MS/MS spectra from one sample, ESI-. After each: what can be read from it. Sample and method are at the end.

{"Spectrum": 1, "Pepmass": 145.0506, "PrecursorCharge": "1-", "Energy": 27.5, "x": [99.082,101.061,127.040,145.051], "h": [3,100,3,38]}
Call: Ion formula C6H9O4-; adduct and structure open. Class: Fatty Acyls. Confidence 1.00.
Peaks:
- 101.061 = C5H9O2-
- 145.051 = C6H9O4- precursor

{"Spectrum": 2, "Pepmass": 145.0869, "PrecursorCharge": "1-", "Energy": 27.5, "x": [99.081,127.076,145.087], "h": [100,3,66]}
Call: Ion formula C7H13O3-; adduct and structure open. Confidence 1.00.
Peaks:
- 99.081 = C6H11O-
- 145.087 = C7H13O3- precursor

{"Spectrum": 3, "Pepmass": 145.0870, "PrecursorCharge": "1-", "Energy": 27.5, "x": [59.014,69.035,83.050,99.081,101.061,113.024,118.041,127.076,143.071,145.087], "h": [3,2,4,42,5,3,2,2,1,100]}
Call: Ion formula C7H13O3-; adduct and structure open. Confidence 1.00.
Peaks:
- 59.014 = C2H3O2-
- 83.050 = C5H7O-
- 99.081 = C6H11O-
- 101.061 = C5H9O2-
- 127.076 = C7H11O2-
- 145.087 = C7H13O3- precursor

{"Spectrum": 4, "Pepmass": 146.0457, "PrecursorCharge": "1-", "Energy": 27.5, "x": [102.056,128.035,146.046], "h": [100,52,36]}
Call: C5H9NO4, seen as [M-H]-; assigned to glutamic acid, NC(CCC(=O)O)C(=O)O. Class: Carboxylic acids and derivatives. Confidence 0.96.
Candidates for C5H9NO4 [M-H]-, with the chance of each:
- glutamic acid, NC(CCC(=O)O)C(=O)O 96%
- something else 4%
Peaks:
- 102.056 = C4H8NO2-
- 128.035 = C5H6NO3-
- 146.046 = C5H8NO4- precursor

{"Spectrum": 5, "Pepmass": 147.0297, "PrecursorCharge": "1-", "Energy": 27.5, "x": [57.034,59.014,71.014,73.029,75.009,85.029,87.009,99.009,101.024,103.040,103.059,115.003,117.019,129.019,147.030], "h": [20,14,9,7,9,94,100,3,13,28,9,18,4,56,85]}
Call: Putatively Citramalic acid (C5H8O5, [M-H]-): CC(O)(CC(=O)O)C(=O)O. (Lipids and lipid-like molecules > Fatty Acyls). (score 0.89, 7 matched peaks).
Peaks:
- 57.034 = C3H5O-
- 59.014 = C2H3O2- acetate or sugar cross-ring ion
- 85.029 = C4H5O2-
- 87.009 = C3H3O3-
- 101.024 = C4H5O3-
- 103.040 = C4H7O3-
- 129.019 = C5H5O4-
- 147.030 = C5H7O5- precursor

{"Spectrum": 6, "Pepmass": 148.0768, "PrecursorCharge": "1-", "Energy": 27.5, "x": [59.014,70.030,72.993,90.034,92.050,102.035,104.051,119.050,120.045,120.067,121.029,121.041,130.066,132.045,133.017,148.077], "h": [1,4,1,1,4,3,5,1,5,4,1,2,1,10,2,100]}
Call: Ion C9H10NO-, likely [M-H]- of C9H11NO; structure open. Class: Benzene and substituted derivatives. Confidence 0.96.
Candidates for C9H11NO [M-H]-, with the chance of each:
- N-benzylacetamide, CC(=O)NCc1ccccc1 40%
- something else 60%
Peaks:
- 70.030 = C3H4NO-
- 90.034 = C6H4N-
- 92.050 = C6H6N-
- 102.035 = C7H4N-
- 104.051 = C7H6N-
- 119.050 = C8H7O-
- 120.045 = C7H6NO-
- 130.066 = C9H8N-
- 132.045 = C8H6NO-
- 148.077 = C9H10NO- precursor

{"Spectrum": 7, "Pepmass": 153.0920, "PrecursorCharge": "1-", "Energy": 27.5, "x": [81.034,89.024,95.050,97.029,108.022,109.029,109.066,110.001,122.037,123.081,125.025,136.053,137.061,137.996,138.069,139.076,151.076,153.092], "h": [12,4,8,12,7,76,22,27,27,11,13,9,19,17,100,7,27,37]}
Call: Ion C9H13O2-, likely [M-H]- of C9H14O2; structure open. Class: Organooxygen compounds. Confidence 0.99.
Candidates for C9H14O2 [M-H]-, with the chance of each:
- CC1=C(O)C(=O)CC(C)(C)C1 17%
- 2-hydroxy-4-methyl-3-propylcyclopent-2-en-1-one, CCCC1=C(O)C(=O)CC1C 7%
- 2-hydroxy-3-methyl-4-propylcyclopent-2-en-1-one, CCCC1CC(=O)C(O)=C1C 6%
- 2-hydroxy-3-methyl-4-propan-2-ylcyclopent-2-en-1-one, CC1=C(O)C(=O)CC1C(C)C 5%
- 5-ethyl-2-hydroxy-3,4-dimethylcyclopent-2-en-1-one, CCC1C(=O)C(O)=C(C)C1C 5%
- something else 60%
Peaks:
- 81.034 = C5H5O-
- 95.050 = C6H7O-
- 97.029 = C5H5O2-
- 109.029 = C6H5O2-
- 109.066 = C7H9O-
- 123.081 = C8H11O-
- 137.061 = C8H9O2-
- 138.069 = C8H10O2-•
- 139.076 = C8H11O2-
- 153.092 = C9H13O2- precursor

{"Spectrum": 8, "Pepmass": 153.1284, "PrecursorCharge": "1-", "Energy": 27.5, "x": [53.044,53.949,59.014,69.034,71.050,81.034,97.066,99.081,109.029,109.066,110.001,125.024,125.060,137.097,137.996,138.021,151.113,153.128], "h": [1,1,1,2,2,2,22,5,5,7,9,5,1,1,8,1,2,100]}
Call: Ion formula C10H17O-; adduct and structure open. Confidence 0.96.
Peaks:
- 69.034 = C4H5O-
- 71.050 = C4H7O-
- 81.034 = C5H5O-
- 97.066 = C6H9O-
- 99.081 = C6H11O-
- 109.066 = C7H9O-
- 137.097 = C9H13O-
- 153.128 = C10H17O- precursor

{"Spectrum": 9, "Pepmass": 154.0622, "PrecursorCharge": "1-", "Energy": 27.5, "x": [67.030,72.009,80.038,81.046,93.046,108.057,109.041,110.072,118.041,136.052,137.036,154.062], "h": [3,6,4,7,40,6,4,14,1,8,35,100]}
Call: [M-H]- of histidine (C6H9N3O2); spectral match. NC(Cc1c[nH]cn1)C(=O)O. Class: Carboxylic acids and derivatives. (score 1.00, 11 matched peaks).
Peaks:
- 67.030 = C3H3N2-
- 72.009 = C2H2NO2-
- 80.038 = C4H4N2-•
- 81.046 = C4H5N2-
- 93.046 = C5H5N2-
- 108.057 = C5H6N3-
- 109.041 = C5H5N2O-
- 110.072 = C5H8N3-
- 118.041 = C6H4N3-
- 136.052 = C6H6N3O-
- 137.036 = C6H5N2O2-
- 154.062 = C6H8N3O2- precursor

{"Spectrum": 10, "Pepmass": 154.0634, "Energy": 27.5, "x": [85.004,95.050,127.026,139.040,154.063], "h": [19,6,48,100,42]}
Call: Not annotated.

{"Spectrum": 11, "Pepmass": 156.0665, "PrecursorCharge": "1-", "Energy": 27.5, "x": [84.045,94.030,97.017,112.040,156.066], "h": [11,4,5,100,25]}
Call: Ion C7H10NO3-, likely [M-H]- of C7H11NO3; structure open. Confidence 0.92.
Peaks:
- 84.045 = C4H6NO-
- 112.040 = C5H6NO2-
- 156.066 = C7H10NO3- precursor

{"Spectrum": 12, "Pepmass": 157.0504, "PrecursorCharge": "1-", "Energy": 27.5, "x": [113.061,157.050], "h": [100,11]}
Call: Ion C7H9O4-, likely [M-H]- of C7H10O4; structure open. Confidence 0.98.
Candidates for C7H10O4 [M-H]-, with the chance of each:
- 2-ethylpent-2-enedioic acid, CCC(=CCC(=O)O)C(=O)O 8%
- hept-2-enedioic acid, O=C(O)C=CCCCC(=O)O 6%
- something else 86%
Peaks:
- 113.061 = C6H9O2-
- 157.050 = C7H9O4- precursor

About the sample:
Organism listed for the study: Oryza sativa
MS platform: Q Exactive
Project: Reference metabolome of Oryza sativa, several tissues, redundant spectra removed
